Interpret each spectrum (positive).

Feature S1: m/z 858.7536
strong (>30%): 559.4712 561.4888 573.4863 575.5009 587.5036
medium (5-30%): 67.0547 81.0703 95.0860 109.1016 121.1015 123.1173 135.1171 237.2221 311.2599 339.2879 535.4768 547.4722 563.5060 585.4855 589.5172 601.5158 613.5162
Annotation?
triacylglycerol; TG 51:4; C54H96O6; [M+NH4]+. Elutes at 13.8 min. Energy setting: 22.5.
Annotated peaks: m/z 613.5162 C40H69O4+; m/z 601.5158 C39H69O4+; m/z 589.5172 C38H69O4+; m/z 587.5036 C38H67O4+; m/z 585.4855 C38H65O4+; m/z 575.5009 C37H67O4+; m/z 573.4863 C37H65O4+; m/z 563.5060 C36H67O4+; m/z 561.4888 C36H65O4+; m/z 559.4712 C36H63O4+; m/z 547.4722 C35H63O4+; m/z 339.2879 C21H39O3+; m/z 311.2599 C19H35O3+; m/z 237.2221 C16H29O+; m/z 135.1171 C10H15+; m/z 123.1173 C9H15+; m/z 121.1015 C9H13+; m/z 109.1016 C8H13+; m/z 95.0860 C7H11+; m/z 81.0703 C6H9+; m/z 67.0547 C5H7+

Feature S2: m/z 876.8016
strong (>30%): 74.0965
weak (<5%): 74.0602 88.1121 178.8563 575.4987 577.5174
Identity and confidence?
Ion formula C55H106NO6+; adduct and structure open. (p = 0.94). Elutes at 13.8 min. Energy setting: 22.5.

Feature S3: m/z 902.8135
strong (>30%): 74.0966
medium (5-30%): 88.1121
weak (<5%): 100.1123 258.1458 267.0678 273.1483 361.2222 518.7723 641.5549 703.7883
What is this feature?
Ion formula C57H108NO6+; adduct and structure open. Likely class: Glycerolipids. (p = 0.98). Elutes at 13.8 min. Energy setting: 22.5.

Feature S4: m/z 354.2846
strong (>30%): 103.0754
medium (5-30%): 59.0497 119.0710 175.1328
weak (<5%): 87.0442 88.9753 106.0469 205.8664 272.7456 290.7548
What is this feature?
Ion C17H40NO6+, likely [M+NH4]+ of C17H36O6; structure open. Likely class: Organooxygen compounds. (p = 0.93). Elutes at 13.8 min. Energy setting: 22.5.
Annotated peaks: m/z 175.1328 C9H19O3+; m/z 119.0710 C5H11O3+; m/z 103.0754 C5H11O2+; m/z 87.0442 C4H7O2+; m/z 59.0497 C3H7O+
Chance of each structure for C17H36O6 [M+NH4]+: 0.24 CCCCOCCOCCOCOCCOCCOCCCC; 0.76 none of these

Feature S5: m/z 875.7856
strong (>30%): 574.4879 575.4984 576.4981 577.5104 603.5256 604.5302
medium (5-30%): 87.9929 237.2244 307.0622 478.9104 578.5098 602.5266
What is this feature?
Ion formula C54H103N2O6+; adduct and structure open. This ion alone may not settle the call. (p = 0.90). Elutes at 13.8 min. Energy setting: 22.5.
Annotated peaks: m/z 604.5302 C38H70NO4+; m/z 603.5256 C38H69NO4+•; m/z 576.4981 C36H66NO4+; m/z 575.4984 C32H67N2O6+

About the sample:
Sample origin: Homo sapiens
MS platform: Thermo Q Exactive Orbitrap
This injection: method: Reversed phase; Acquity CSH C18 (100 x 2.1mm, 1.7um); strain: HepG2; time: 24 h; material: HepG2 cells; treatment: untreated control; variable: Control
Data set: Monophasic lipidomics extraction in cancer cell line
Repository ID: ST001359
